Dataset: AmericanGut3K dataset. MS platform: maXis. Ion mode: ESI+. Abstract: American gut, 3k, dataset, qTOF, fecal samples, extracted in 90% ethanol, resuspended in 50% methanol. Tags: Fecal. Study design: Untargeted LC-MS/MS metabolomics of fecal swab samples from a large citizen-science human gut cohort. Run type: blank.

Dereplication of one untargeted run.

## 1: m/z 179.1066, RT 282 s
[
mz=91.0534 rel=27 id=C7H7+ loss of C4H8O2
mz=119.0497 rel=65 id=C8H7O+ loss of C3H8O
mz=137.9176 rel=17
mz=154.9318 rel=13
mz=179.1063 rel=100 id=precursor
]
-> Ion C11H15O2+, likely [M+H]+ of C11H14O2; structure open.
Ranked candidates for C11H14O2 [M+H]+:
  0.13 4-Isobutylbenzoic acid, CC(C)Cc1ccc(C(=O)O)cc1
  0.03 4-(3-hydroxybutyl)benzaldehyde, CC(O)CCc1ccc(C=O)cc1
  0.84 not listed

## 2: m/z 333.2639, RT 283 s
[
mz=81.0706 rel=18 id=C6H9+
mz=95.0865 rel=13
mz=127.1087 rel=21
mz=135.1172 rel=15 id=C10H15+
mz=169.1208 rel=13
mz=187.1325 rel=17 id=C10H19O3+
mz=201.1470 rel=16 id=C11H21O3+
mz=203.1248 rel=18
mz=243.2132 rel=13
mz=251.2360 rel=13 id=C17H31O+ loss of CH6O4
mz=261.2183 rel=13
mz=279.2324 rel=100 id=C18H31O2+ loss of 3 H2O
mz=280.2323 rel=17
mz=297.2416 rel=30 id=C18H33O3+ loss of 2 H2O
]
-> Ion C18H37O5+, likely [M+H]+ of C18H36O5; structure open.
Ranked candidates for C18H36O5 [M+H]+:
  0.09 10,11,12-trihydroxyoctadecanoic acid, CCCCCCC(O)C(O)C(O)CCCCCCCCC(=O)O
  0.04 9,11,12-trihydroxyoctadecanoic acid, CCCCCCC(O)C(O)CC(O)CCCCCCCC(=O)O
  0.04 9,10,12-trihydroxyoctadecanoic acid, CCCCCCC(O)CC(O)C(O)CCCCCCCC(=O)O
  0.03 Isophloionolic acid, O=C(O)CCCCCCCC(O)C(O)CCCCCCCCO
  0.80 not listed

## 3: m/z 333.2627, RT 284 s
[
mz=81.0694 rel=14 id=C6H9+
mz=109.1001 rel=10 id=C8H13+
mz=127.1107 rel=11 id=C8H15O+
mz=128.1181 rel=9
mz=135.1163 rel=11 id=C10H15+
mz=145.1248 rel=11
mz=183.1400 rel=11
mz=187.1324 rel=15 id=C10H19O3+
mz=199.1342 rel=12
mz=201.1470 rel=20 id=C11H21O3+
mz=261.2220 rel=14 id=C18H29O+ loss of H8O4
mz=279.2318 rel=100 id=C18H31O2+ loss of 3 H2O
mz=280.2351 rel=27
mz=297.2434 rel=22 id=C18H33O3+ loss of 2 H2O
]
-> Ion C18H37O5+, likely [M+H]+ of C18H36O5; structure open. Class: Fatty Acyls.
Ranked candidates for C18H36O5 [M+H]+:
  0.09 10,11,12-trihydroxyoctadecanoic acid, CCCCCCC(O)C(O)C(O)CCCCCCCCC(=O)O
  0.04 9,11,12-trihydroxyoctadecanoic acid, CCCCCCC(O)C(O)CC(O)CCCCCCCC(=O)O
  0.04 9,10,12-trihydroxyoctadecanoic acid, CCCCCCC(O)CC(O)C(O)CCCCCCCC(=O)O
  0.03 Isophloionolic acid, O=C(O)CCCCCCCC(O)C(O)CCCCCCCCO
  0.80 not listed

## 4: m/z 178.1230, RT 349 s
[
mz=119.0483 rel=27 id=C8H7O+ loss of C3H9N
mz=135.9269 rel=6
mz=170.9510 rel=5
mz=178.1235 rel=100 id=precursor
]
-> Ion formula C11H16NO+; adduct and structure open.

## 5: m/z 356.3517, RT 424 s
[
mz=93.0730 rel=10
mz=121.0976 rel=7
mz=139.1533 rel=7
mz=146.9808 rel=7
mz=156.1384 rel=7 id=C9H18NO+
mz=167.1423 rel=6 id=C11H19O+
mz=209.1987 rel=7
mz=308.8761 rel=6
mz=321.3113 rel=10
mz=331.3055 rel=14
mz=338.3412 rel=100 id=C22H44NO+ loss of H2O
mz=339.3440 rel=22
mz=340.3582 rel=10
mz=349.2775 rel=9
]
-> Ion C22H46NO2+, likely [M+H]+ of C22H45NO2; structure open.

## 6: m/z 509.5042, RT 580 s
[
mz=226.2163 rel=6 id=C14H28NO+
mz=253.2647 rel=16 id=C16H33N2+
mz=254.2480 rel=76 id=C16H32NO+
mz=255.2511 rel=10
mz=271.2704 rel=10
mz=272.2764 rel=4
mz=281.2962 rel=12 id=C18H37N2+
mz=282.2806 rel=64
mz=283.2860 rel=13
mz=284.2868 rel=3
mz=299.3056 rel=14 id=C18H39N2O+
mz=310.3096 rel=10 id=C20H40NO+
mz=507.3237 rel=3
mz=509.5050 rel=100 id=precursor
]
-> Ion C32H65N2O2+, likely [M+H]+ of C32H64N2O2; structure open. Class: Fatty Acyls.
Ranked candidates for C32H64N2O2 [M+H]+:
  0.50 N-[2-(tetradecanoylamino)ethyl]hexadecanamide, CCCCCCCCCCCCCCCC(=O)NCCNC(=O)CCCCCCCCCCCCC
  0.50 not listed

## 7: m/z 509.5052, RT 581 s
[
mz=226.2176 rel=7
mz=243.2422 rel=4 id=C14H31N2O+
mz=253.2653 rel=15
mz=254.2475 rel=52 id=C16H32NO+
mz=255.2489 rel=9
mz=256.2625 rel=4 id=C16H34NO+
mz=271.2762 rel=24
mz=281.2951 rel=17 id=C18H37N2+
mz=282.2801 rel=51 id=C18H36NO+
mz=283.2821 rel=7
mz=299.3039 rel=19 id=C18H39N2O+
mz=310.3099 rel=9 id=C20H40NO+
mz=311.3147 rel=2
mz=509.5032 rel=100 id=precursor
]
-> Ion C32H65N2O2+, likely [M+H]+ of C32H64N2O2; structure open.
Ranked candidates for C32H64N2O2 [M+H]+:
  0.50 N-[2-(tetradecanoylamino)ethyl]hexadecanamide, CCCCCCCCCCCCCCCC(=O)NCCNC(=O)CCCCCCCCCCCCC
  0.50 not listed
